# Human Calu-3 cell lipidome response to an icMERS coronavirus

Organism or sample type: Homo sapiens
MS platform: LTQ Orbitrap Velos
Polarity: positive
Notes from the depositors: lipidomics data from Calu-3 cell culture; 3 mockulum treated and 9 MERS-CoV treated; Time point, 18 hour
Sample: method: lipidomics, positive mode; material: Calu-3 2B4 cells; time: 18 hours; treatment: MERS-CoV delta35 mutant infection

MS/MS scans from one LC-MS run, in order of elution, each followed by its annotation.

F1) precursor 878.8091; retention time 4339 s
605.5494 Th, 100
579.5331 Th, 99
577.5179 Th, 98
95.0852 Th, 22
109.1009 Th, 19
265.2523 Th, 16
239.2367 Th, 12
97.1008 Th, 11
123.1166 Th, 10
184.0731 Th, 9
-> Level 3: TG 52:1 | C55H104O6 | [M+NH4]+.
Peaks: 605.5494 C39H73O4+ | 579.5331 C37H71O4+ | 577.5179 C37H69O4+ | 265.2523 C18H33O+ | 239.2367 C16H31O+ | 123.1166 C9H15+ | 109.1009 C8H13+ | 97.1008 C7H13+ | 95.0852 C7H11+

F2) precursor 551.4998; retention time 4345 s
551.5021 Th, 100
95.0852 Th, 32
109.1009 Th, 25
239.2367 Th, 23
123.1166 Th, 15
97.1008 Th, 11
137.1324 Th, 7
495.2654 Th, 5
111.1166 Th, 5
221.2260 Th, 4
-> Ion formula C35H67O4+; adduct and structure open. Class: Glycerolipids. Confidence 1.00.
Peaks: 551.5021 C35H67O4+ precursor | 239.2367 C16H31O+ | 221.2260 C16H29+ | 137.1324 C10H17+ | 123.1166 C9H15+ | 111.1166 C8H15+ | 109.1009 C8H13+ | 97.1008 C7H13+ | 95.0852 C7H11+

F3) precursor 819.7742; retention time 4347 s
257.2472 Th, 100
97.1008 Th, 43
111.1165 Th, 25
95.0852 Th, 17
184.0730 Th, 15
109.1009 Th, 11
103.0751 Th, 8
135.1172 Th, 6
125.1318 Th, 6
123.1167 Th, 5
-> Ion C53H103O5+, likely [M+H]+ of C53H102O5; structure open. Class: Glycerolipids. Confidence 0.94.
Peaks: 257.2472 C16H33O2+ | 184.0730 C9H12O4+• | 135.1172 C10H15+ | 125.1318 C9H17+ | 123.1167 C9H15+ | 111.1165 C8H15+ | 109.1009 C8H13+ | 103.0751 C5H11O2+ | 97.1008 C7H13+ | 95.0852 C7H11+

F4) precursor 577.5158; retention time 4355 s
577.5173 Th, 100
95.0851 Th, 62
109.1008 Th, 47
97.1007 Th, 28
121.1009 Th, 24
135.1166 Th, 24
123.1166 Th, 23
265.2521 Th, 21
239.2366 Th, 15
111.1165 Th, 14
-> Ion formula C37H69O4+; adduct and structure open. Class: Glycerolipids. Confidence 1.00.
Peaks: 577.5173 C37H69O4+ precursor | 265.2521 C18H33O+ | 239.2366 C16H31O+ | 135.1166 C10H15+ | 123.1166 C9H15+ | 121.1009 C9H13+ | 111.1165 C8H15+ | 109.1008 C8H13+ | 97.1007 C7H13+ | 95.0851 C7H11+

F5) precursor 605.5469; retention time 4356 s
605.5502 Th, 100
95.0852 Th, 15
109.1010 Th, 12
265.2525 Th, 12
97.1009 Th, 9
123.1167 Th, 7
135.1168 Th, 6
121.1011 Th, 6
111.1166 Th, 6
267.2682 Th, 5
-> Ion formula C39H73O4+; adduct and structure open. Class: Glycerolipids. Confidence 0.96.
Peaks: 605.5502 C39H73O4+ precursor | 267.2682 C18H35O+ | 265.2525 C18H33O+ | 135.1168 C10H15+ | 123.1167 C9H15+ | 121.1011 C9H13+ | 111.1166 C8H15+ | 109.1010 C8H13+ | 97.1009 C7H13+ | 95.0852 C7H11+

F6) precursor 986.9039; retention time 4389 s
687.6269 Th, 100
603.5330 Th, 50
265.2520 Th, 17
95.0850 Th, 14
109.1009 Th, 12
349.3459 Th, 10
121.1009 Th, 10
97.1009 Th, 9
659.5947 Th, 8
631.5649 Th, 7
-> Lipid: TG 60:3 (C63H116O6, [M+NH4]+). Sum composition; the individual chains are not resolved.
Peaks: 687.6269 C45H83O4+ | 659.5947 C43H79O4+ | 631.5649 C41H75O4+ | 603.5330 C39H71O4+ | 349.3459 C24H45O+ | 265.2520 C18H33O+ | 121.1009 C9H13+ | 109.1009 C8H13+ | 97.1009 C7H13+ | 95.0850 C7H11+

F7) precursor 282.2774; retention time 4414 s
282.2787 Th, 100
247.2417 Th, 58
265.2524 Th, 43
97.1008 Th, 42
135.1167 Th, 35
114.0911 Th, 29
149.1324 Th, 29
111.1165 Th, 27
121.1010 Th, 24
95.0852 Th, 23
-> Lipid FA 18:1 amide (C18H35NO, [M+H]+), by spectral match. Class: fatty acid amide.
Peaks: 282.2787 C18H36NO+ precursor | 265.2524 C18H33O+ (NH3 lost) | 247.2417 C18H31+ (H2O + NH3 lost) | 149.1324 C11H17+ (C7H19NO lost) | 135.1167 C10H15+ (C8H21NO lost) | 121.1010 C9H13+ (C9H23NO lost) | 114.0911 C6H12NO+ (C12H24 lost) | 111.1165 C8H15+ (C10H21NO lost) | 97.1008 C7H13+ (C11H23NO lost) | 95.0852 C7H11+ (C11H25NO lost)

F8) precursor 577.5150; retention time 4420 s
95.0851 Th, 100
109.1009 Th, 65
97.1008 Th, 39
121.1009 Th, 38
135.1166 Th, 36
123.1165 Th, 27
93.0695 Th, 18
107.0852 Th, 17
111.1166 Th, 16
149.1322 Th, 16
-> Ion formula C37H69O4+; adduct and structure open. Class: Glycerolipids. Confidence 1.00.
Peaks: 149.1322 C11H17+ | 135.1166 C10H15+ | 123.1165 C9H15+ | 121.1009 C9H13+ | 111.1166 C8H15+ | 109.1009 C8H13+ | 107.0852 C8H11+ | 97.1008 C7H13+ | 95.0851 C7H11+ | 93.0695 C7H9+

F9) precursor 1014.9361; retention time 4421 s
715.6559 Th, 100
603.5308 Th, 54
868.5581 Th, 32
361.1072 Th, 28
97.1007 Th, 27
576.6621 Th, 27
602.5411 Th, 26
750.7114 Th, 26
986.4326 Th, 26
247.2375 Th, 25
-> Level 3: TG 62:3 | C65H120O6 | [M+NH4]+.
Peaks: 97.1007 C7H13+

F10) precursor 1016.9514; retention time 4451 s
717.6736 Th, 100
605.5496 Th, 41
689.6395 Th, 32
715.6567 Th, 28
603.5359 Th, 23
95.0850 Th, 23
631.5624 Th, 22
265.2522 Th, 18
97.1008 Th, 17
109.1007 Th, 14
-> Level 3: TG 62:2 | C65H122O6 | [M+NH4]+.
Peaks: 717.6736 C47H89O4+ | 715.6567 C47H87O4+ | 605.5496 C39H73O4+ | 603.5359 C39H71O4+ | 265.2522 C18H33O+ | 109.1007 C8H13+ | 97.1008 C7H13+ | 95.0850 C7H11+

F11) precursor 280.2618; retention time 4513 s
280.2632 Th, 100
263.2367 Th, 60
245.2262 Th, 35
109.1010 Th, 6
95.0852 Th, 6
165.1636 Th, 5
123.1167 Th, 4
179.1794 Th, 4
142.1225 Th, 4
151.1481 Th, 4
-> Ion formula C18H34NO+; adduct and structure open. Class: Fatty Acyls. Confidence 1.00.
Peaks: 280.2632 C18H34NO+ precursor | 263.2367 C18H31O+ (NH3 lost) | 245.2262 C18H29+ (H2O + NH3 lost) | 179.1794 C13H23+ (C5H11NO lost) | 165.1636 C12H21+ (C6H13NO lost) | 151.1481 C11H19+ (C7H15NO lost) | 142.1225 C8H16NO+ (C10H18 lost) | 123.1167 C9H15+ (C9H19NO lost) | 109.1010 C8H13+ (C10H21NO lost) | 95.0852 C7H11+ (C11H23NO lost)

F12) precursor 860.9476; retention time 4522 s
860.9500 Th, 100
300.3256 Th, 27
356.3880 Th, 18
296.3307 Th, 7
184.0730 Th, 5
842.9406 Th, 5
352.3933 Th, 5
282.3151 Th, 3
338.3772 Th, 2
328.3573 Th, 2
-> No confident match or formula.

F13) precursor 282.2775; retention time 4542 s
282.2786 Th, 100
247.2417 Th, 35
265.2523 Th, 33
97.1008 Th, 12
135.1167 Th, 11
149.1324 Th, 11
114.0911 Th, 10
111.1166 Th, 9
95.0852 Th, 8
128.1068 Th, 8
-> C18H35NO, seen as [M+H]+: FA 18:1 amide. The chain is known only by its carbons and double bonds. Class: fatty acid amide.
Peaks: 282.2786 C18H36NO+ precursor | 265.2523 C18H33O+ (NH3 lost) | 247.2417 C18H31+ (H2O + NH3 lost) | 149.1324 C11H17+ (C7H19NO lost) | 135.1167 C10H15+ (C8H21NO lost) | 128.1068 C7H14NO+ (C11H22 lost) | 114.0911 C6H12NO+ (C12H24 lost) | 111.1166 C8H15+ (C10H21NO lost) | 97.1008 C7H13+ (C11H23NO lost) | 95.0852 C7H11+ (C11H25NO lost)

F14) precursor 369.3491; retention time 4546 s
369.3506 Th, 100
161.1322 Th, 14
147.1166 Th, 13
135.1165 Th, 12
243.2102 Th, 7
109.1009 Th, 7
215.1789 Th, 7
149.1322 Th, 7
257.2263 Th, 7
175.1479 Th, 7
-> Ion formula C27H45+; adduct and structure open. Class: Steroids and steroid derivatives. Confidence 1.00.
Peaks: 369.3506 C27H45+ precursor | 257.2263 C19H29+ (C8H16 lost) | 243.2102 C18H27+ (C9H18 lost) | 215.1789 C16H23+ (C11H22 lost) | 175.1479 C13H19+ (C14H26 lost) | 161.1322 C12H17+ | 149.1322 C11H17+ | 147.1166 C11H15+ | 135.1165 C10H15+ | 109.1009 C8H13+

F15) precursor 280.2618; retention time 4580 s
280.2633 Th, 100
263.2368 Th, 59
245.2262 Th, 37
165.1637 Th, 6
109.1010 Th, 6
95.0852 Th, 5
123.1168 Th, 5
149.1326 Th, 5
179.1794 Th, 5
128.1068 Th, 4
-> Ion formula C18H34NO+; adduct and structure open. Confidence 1.00.
Peaks: 280.2633 C18H34NO+ precursor | 263.2368 C18H31O+ (NH3 lost) | 245.2262 C18H29+ (H2O + NH3 lost) | 179.1794 C13H23+ (C5H11NO lost) | 165.1637 C12H21+ (C6H13NO lost) | 149.1326 C11H17+ (C7H17NO lost) | 128.1068 C7H14NO+ (C11H20 lost) | 123.1168 C9H15+ (C9H19NO lost) | 109.1010 C8H13+ (C10H21NO lost) | 95.0852 C7H11+ (C11H23NO lost)

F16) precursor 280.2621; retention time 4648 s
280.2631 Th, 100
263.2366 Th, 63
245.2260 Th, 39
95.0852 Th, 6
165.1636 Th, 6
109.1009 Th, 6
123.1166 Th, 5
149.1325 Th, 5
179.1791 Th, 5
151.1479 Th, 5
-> Ion formula C18H34NO+; adduct and structure open. Class: Fatty Acyls. Confidence 1.00.
Peaks: 280.2631 C18H34NO+ precursor | 263.2366 C18H31O+ (NH3 lost) | 245.2260 C18H29+ (H2O + NH3 lost) | 179.1791 C13H23+ (C5H11NO lost) | 165.1636 C12H21+ (C6H13NO lost) | 151.1479 C11H19+ (C7H15NO lost) | 149.1325 C11H17+ (C7H17NO lost) | 123.1166 C9H15+ (C9H19NO lost) | 109.1009 C8H13+ (C10H21NO lost) | 95.0852 C7H11+ (C11H23NO lost)

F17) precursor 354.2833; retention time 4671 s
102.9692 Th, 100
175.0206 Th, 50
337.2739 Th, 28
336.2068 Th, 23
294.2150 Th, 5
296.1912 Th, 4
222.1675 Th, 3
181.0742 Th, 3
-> No confident match or formula.

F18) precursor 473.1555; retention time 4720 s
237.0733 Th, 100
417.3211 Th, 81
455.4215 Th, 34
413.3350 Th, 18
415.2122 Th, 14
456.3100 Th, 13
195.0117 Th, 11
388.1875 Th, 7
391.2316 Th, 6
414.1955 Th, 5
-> Unknown.

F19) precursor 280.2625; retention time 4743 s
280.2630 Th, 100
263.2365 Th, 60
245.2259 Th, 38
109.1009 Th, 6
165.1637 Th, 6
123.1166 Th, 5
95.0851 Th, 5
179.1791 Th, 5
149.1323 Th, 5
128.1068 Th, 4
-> Ion formula C18H34NO+; adduct and structure open. Confidence 1.00.
Peaks: 280.2630 C18H34NO+ precursor | 263.2365 C18H31O+ (NH3 lost) | 245.2259 C18H29+ (H2O + NH3 lost) | 179.1791 C13H23+ (C5H11NO lost) | 165.1637 C12H21+ (C6H13NO lost) | 149.1323 C11H17+ (C7H17NO lost) | 128.1068 C7H14NO+ (C11H20 lost) | 123.1166 C9H15+ (C9H19NO lost) | 109.1009 C8H13+ (C10H21NO lost) | 95.0851 C7H11+ (C11H23NO lost)

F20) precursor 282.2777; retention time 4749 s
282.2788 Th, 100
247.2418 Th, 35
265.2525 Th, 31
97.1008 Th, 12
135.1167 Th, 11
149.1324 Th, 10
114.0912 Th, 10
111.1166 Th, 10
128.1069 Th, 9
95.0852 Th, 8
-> FA 18:1 amide, C18H35NO, [M+H]+ (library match). (fatty acid amide).
Peaks: 282.2788 C18H36NO+ precursor | 265.2525 C18H33O+ (NH3 lost) | 247.2418 C18H31+ (H2O + NH3 lost) | 149.1324 C11H17+ (C7H19NO lost) | 135.1167 C10H15+ (C8H21NO lost) | 128.1069 C7H14NO+ (C11H22 lost) | 114.0912 C6H12NO+ (C12H24 lost) | 111.1166 C8H15+ (C10H21NO lost) | 97.1008 C7H13+ (C11H23NO lost) | 95.0852 C7H11+ (C11H25NO lost)

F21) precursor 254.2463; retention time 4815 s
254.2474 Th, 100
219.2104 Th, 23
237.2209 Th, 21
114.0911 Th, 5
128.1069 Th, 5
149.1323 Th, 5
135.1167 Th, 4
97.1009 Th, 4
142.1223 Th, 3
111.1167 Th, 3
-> Ion formula C16H32NO+; adduct and structure open. Class: Fatty Acyls. Confidence 1.00.
Peaks: 254.2474 C16H32NO+ precursor | 237.2209 C16H29O+ (NH3 lost) | 219.2104 C16H27+ (H2O + NH3 lost) | 142.1223 C8H16NO+ (C8H16 lost) | 135.1167 C10H15+ (C6H17NO lost) | 128.1069 C7H14NO+ (C9H18 lost) | 114.0911 C6H12NO+ (C10H20 lost) | 111.1167 C8H15+ (C8H17NO lost) | 97.1009 C7H13+ (C9H19NO lost)

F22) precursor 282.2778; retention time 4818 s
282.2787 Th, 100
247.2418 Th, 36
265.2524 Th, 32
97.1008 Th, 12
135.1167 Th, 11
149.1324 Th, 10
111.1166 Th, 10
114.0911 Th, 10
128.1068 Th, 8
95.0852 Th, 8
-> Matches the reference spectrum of FA 18:1 amide: C18H35NO, ion [M+H]+. Belongs to fatty acid amide.
Peaks: 282.2787 C18H36NO+ precursor | 265.2524 C18H33O+ (NH3 lost) | 247.2418 C18H31+ (H2O + NH3 lost) | 149.1324 C11H17+ (C7H19NO lost) | 135.1167 C10H15+ (C8H21NO lost) | 128.1068 C7H14NO+ (C11H22 lost) | 114.0911 C6H12NO+ (C12H24 lost) | 111.1166 C8H15+ (C10H21NO lost) | 97.1008 C7H13+ (C11H23NO lost) | 95.0852 C7H11+ (C11H25NO lost)

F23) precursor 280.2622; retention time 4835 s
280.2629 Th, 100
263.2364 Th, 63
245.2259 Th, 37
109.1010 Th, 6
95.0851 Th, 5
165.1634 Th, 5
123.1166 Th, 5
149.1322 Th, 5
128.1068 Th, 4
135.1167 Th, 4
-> Ion formula C18H34NO+; adduct and structure open. Class: Fatty Acyls. Confidence 1.00.
Peaks: 280.2629 C18H34NO+ precursor | 263.2364 C18H31O+ (NH3 lost) | 245.2259 C18H29+ (H2O + NH3 lost) | 165.1634 C12H21+ (C6H13NO lost) | 149.1322 C11H17+ (C7H17NO lost) | 135.1167 C10H15+ (C8H19NO lost) | 128.1068 C7H14NO+ (C11H20 lost) | 123.1166 C9H15+ (C9H19NO lost) | 109.1010 C8H13+ (C10H21NO lost) | 95.0851 C7H11+ (C11H23NO lost)

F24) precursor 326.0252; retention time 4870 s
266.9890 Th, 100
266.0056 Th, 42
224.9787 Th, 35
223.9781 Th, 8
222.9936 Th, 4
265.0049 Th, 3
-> Unknown.

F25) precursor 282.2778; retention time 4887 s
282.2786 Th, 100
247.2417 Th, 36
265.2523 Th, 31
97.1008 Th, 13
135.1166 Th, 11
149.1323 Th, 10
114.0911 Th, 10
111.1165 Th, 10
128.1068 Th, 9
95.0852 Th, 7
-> C18H35NO, seen as [M+H]+: FA 18:1 amide. Compound class: fatty acid amide.
Peaks: 282.2786 C18H36NO+ precursor | 265.2523 C18H33O+ (NH3 lost) | 247.2417 C18H31+ (H2O + NH3 lost) | 149.1323 C11H17+ (C7H19NO lost) | 135.1166 C10H15+ (C8H21NO lost) | 128.1068 C7H14NO+ (C11H22 lost) | 114.0911 C6H12NO+ (C12H24 lost) | 111.1165 C8H15+ (C10H21NO lost) | 97.1008 C7H13+ (C11H23NO lost) | 95.0852 C7H11+ (C11H25NO lost)

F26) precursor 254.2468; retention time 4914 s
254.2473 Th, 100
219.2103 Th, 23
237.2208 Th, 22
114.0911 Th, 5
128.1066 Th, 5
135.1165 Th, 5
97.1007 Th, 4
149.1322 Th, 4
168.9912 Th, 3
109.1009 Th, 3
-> Ion formula C16H32NO+; adduct and structure open. Confidence 0.99.
Peaks: 254.2473 C16H32NO+ precursor | 237.2208 C16H29O+ (NH3 lost) | 219.2103 C16H27+ (H2O + NH3 lost) | 135.1165 C10H15+ (C6H17NO lost) | 128.1066 C7H14NO+ (C9H18 lost) | 114.0911 C6H12NO+ (C10H20 lost) | 109.1009 C8H13+ (C8H19NO lost) | 97.1007 C7H13+ (C9H19NO lost)

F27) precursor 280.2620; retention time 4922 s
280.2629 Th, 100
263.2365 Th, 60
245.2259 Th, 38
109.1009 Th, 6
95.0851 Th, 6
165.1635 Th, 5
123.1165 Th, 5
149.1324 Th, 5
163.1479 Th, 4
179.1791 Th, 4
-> Ion formula C18H34NO+; adduct and structure open. Class: Fatty Acyls. Confidence 1.00.
Peaks: 280.2629 C18H34NO+ precursor | 263.2365 C18H31O+ (NH3 lost) | 245.2259 C18H29+ (H2O + NH3 lost) | 179.1791 C13H23+ (C5H11NO lost) | 165.1635 C12H21+ (C6H13NO lost) | 163.1479 C12H19+ (C6H15NO lost) | 149.1324 C11H17+ (C7H17NO lost) | 123.1165 C9H15+ (C9H19NO lost) | 109.1009 C8H13+ (C10H21NO lost) | 95.0851 C7H11+ (C11H23NO lost)

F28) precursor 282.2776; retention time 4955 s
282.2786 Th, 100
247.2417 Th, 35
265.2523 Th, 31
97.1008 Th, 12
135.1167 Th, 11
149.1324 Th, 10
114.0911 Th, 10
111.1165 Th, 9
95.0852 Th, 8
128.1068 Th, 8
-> Lipid FA 18:1 amide (C18H35NO, [M+H]+), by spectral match. Class: fatty acid amide.
Peaks: 282.2786 C18H36NO+ precursor | 265.2523 C18H33O+ (NH3 lost) | 247.2417 C18H31+ (H2O + NH3 lost) | 149.1324 C11H17+ (C7H19NO lost) | 135.1167 C10H15+ (C8H21NO lost) | 128.1068 C7H14NO+ (C11H22 lost) | 114.0911 C6H12NO+ (C12H24 lost) | 111.1165 C8H15+ (C10H21NO lost) | 97.1008 C7H13+ (C11H23NO lost) | 95.0852 C7H11+ (C11H25NO lost)

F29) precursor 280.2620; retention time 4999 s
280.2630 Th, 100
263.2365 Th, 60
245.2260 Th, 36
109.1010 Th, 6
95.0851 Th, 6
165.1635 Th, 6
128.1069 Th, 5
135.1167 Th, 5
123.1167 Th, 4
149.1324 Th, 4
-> Ion formula C18H34NO+; adduct and structure open. Class: Fatty Acyls. Confidence 1.00.
Peaks: 280.2630 C18H34NO+ precursor | 263.2365 C18H31O+ (NH3 lost) | 245.2260 C18H29+ (H2O + NH3 lost) | 165.1635 C12H21+ (C6H13NO lost) | 149.1324 C11H17+ (C7H17NO lost) | 135.1167 C10H15+ (C8H19NO lost) | 128.1069 C7H14NO+ (C11H20 lost) | 123.1167 C9H15+ (C9H19NO lost) | 109.1010 C8H13+ (C10H21NO lost) | 95.0851 C7H11+ (C11H23NO lost)

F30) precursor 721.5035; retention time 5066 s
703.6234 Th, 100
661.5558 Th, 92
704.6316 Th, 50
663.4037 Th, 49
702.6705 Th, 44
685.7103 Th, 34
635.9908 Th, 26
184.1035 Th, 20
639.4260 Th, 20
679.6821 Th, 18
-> Not annotated.

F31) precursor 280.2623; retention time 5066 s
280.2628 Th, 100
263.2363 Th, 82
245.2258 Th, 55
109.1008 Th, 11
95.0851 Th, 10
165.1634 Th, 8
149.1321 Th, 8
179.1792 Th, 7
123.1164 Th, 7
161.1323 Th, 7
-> Ion formula C18H34NO+; adduct and structure open. Class: Fatty Acyls. Confidence 1.00.
Peaks: 280.2628 C18H34NO+ precursor | 263.2363 C18H31O+ (NH3 lost) | 245.2258 C18H29+ (H2O + NH3 lost) | 179.1792 C13H23+ (C5H11NO lost) | 165.1634 C12H21+ (C6H13NO lost) | 149.1321 C11H17+ (C7H17NO lost) | 123.1164 C9H15+ (C9H19NO lost) | 109.1008 C8H13+ (C10H21NO lost) | 95.0851 C7H11+ (C11H23NO lost)

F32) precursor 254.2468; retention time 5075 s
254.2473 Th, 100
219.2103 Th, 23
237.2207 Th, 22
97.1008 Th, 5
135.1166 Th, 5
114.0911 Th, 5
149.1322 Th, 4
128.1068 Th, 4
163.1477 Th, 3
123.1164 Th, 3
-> Ion C16H32NO+, likely [M+H]+ of C16H31NO; structure open. Class: Fatty Acyls. Confidence 0.90.
Peaks: 254.2473 C16H32NO+ precursor | 237.2207 C16H29O+ (NH3 lost) | 219.2103 C16H27+ (H2O + NH3 lost) | 135.1166 C10H15+ (C6H17NO lost) | 128.1068 C7H14NO+ (C9H18 lost) | 123.1164 C9H15+ (C7H17NO lost) | 114.0911 C6H12NO+ (C10H20 lost) | 97.1008 C7H13+ (C9H19NO lost)

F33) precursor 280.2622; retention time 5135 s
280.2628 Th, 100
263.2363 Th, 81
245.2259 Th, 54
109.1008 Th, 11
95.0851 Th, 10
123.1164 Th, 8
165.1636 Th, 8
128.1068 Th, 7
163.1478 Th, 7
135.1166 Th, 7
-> Ion formula C18H34NO+; adduct and structure open. Class: Fatty Acyls. Confidence 1.00.
Peaks: 280.2628 C18H34NO+ precursor | 263.2363 C18H31O+ (NH3 lost) | 245.2259 C18H29+ (H2O + NH3 lost) | 165.1636 C12H21+ (C6H13NO lost) | 163.1478 C12H19+ (C6H15NO lost) | 135.1166 C10H15+ (C8H19NO lost) | 128.1068 C7H14NO+ (C11H20 lost) | 123.1164 C9H15+ (C9H19NO lost) | 109.1008 C8H13+ (C10H21NO lost) | 95.0851 C7H11+ (C11H23NO lost)

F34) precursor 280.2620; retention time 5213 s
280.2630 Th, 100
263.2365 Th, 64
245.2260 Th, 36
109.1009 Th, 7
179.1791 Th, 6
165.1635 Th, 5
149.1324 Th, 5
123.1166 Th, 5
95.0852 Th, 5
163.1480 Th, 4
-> Ion formula C18H34NO+; adduct and structure open. Class: Fatty Acyls. Confidence 1.00.
Peaks: 280.2630 C18H34NO+ precursor | 263.2365 C18H31O+ (NH3 lost) | 245.2260 C18H29+ (H2O + NH3 lost) | 179.1791 C13H23+ (C5H11NO lost) | 165.1635 C12H21+ (C6H13NO lost) | 163.1480 C12H19+ (C6H15NO lost) | 149.1324 C11H17+ (C7H17NO lost) | 123.1166 C9H15+ (C9H19NO lost) | 109.1009 C8H13+ (C10H21NO lost) | 95.0852 C7H11+ (C11H23NO lost)

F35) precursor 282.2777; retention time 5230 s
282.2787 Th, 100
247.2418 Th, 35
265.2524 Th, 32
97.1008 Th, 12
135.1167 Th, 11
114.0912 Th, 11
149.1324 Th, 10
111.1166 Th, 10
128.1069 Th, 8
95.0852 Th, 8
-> FA 18:1 amide, C18H35NO, [M+H]+ (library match). Class: fatty acid amide.
Peaks: 282.2787 C18H36NO+ precursor | 265.2524 C18H33O+ (NH3 lost) | 247.2418 C18H31+ (H2O + NH3 lost) | 149.1324 C11H17+ (C7H19NO lost) | 135.1167 C10H15+ (C8H21NO lost) | 128.1069 C7H14NO+ (C11H22 lost) | 114.0912 C6H12NO+ (C12H24 lost) | 111.1166 C8H15+ (C10H21NO lost) | 97.1008 C7H13+ (C11H23NO lost) | 95.0852 C7H11+ (C11H25NO lost)

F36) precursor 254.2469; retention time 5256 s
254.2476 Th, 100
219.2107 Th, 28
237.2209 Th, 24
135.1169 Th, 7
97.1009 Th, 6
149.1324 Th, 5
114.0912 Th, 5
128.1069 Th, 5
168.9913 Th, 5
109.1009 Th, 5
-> Ion formula C16H32NO+; adduct and structure open. Class: Fatty Acyls. Confidence 1.00.
Peaks: 254.2476 C16H32NO+ precursor | 237.2209 C16H29O+ (NH3 lost) | 219.2107 C16H27+ (H2O + NH3 lost) | 135.1169 C10H15+ (C6H17NO lost) | 128.1069 C7H14NO+ (C9H18 lost) | 114.0912 C6H12NO+ (C10H20 lost) | 109.1009 C8H13+ (C8H19NO lost) | 97.1009 C7H13+ (C9H19NO lost)

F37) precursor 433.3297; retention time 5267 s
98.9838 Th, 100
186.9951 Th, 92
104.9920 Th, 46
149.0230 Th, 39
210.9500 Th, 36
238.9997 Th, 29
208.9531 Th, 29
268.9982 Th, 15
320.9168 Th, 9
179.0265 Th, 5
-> Unassigned.

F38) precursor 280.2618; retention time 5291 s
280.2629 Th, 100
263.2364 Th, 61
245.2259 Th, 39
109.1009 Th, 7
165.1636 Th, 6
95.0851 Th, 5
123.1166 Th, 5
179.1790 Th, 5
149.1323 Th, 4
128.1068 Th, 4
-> Ion formula C18H34NO+; adduct and structure open. Confidence 1.00.
Peaks: 280.2629 C18H34NO+ precursor | 263.2364 C18H31O+ (NH3 lost) | 245.2259 C18H29+ (H2O + NH3 lost) | 179.1790 C13H23+ (C5H11NO lost) | 165.1636 C12H21+ (C6H13NO lost) | 149.1323 C11H17+ (C7H17NO lost) | 128.1068 C7H14NO+ (C11H20 lost) | 123.1166 C9H15+ (C9H19NO lost) | 109.1009 C8H13+ (C10H21NO lost) | 95.0851 C7H11+ (C11H23NO lost)

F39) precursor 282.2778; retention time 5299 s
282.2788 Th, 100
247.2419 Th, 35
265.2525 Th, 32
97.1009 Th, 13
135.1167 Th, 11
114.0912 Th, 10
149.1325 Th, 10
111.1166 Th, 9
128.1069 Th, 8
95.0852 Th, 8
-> FA 18:1 amide, C18H35NO, [M+H]+ (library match). (fatty acid amide).
Peaks: 282.2788 C18H36NO+ precursor | 265.2525 C18H33O+ (NH3 lost) | 247.2419 C18H31+ (H2O + NH3 lost) | 149.1325 C11H17+ (C7H19NO lost) | 135.1167 C10H15+ (C8H21NO lost) | 128.1069 C7H14NO+ (C11H22 lost) | 114.0912 C6H12NO+ (C12H24 lost) | 111.1166 C8H15+ (C10H21NO lost) | 97.1009 C7H13+ (C11H23NO lost) | 95.0852 C7H11+ (C11H25NO lost)

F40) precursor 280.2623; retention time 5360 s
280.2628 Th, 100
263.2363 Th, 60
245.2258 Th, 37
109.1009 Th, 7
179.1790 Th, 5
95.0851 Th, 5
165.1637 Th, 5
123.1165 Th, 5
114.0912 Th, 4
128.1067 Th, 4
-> Ion formula C18H34NO+; adduct and structure open. Class: Fatty Acyls. Confidence 1.00.
Peaks: 280.2628 C18H34NO+ precursor | 263.2363 C18H31O+ (NH3 lost) | 245.2258 C18H29+ (H2O + NH3 lost) | 179.1790 C13H23+ (C5H11NO lost) | 165.1637 C12H21+ (C6H13NO lost) | 128.1067 C7H14NO+ (C11H20 lost) | 123.1165 C9H15+ (C9H19NO lost) | 114.0912 C6H12NO+ (C12H22 lost) | 109.1009 C8H13+ (C10H21NO lost) | 95.0851 C7H11+ (C11H23NO lost)
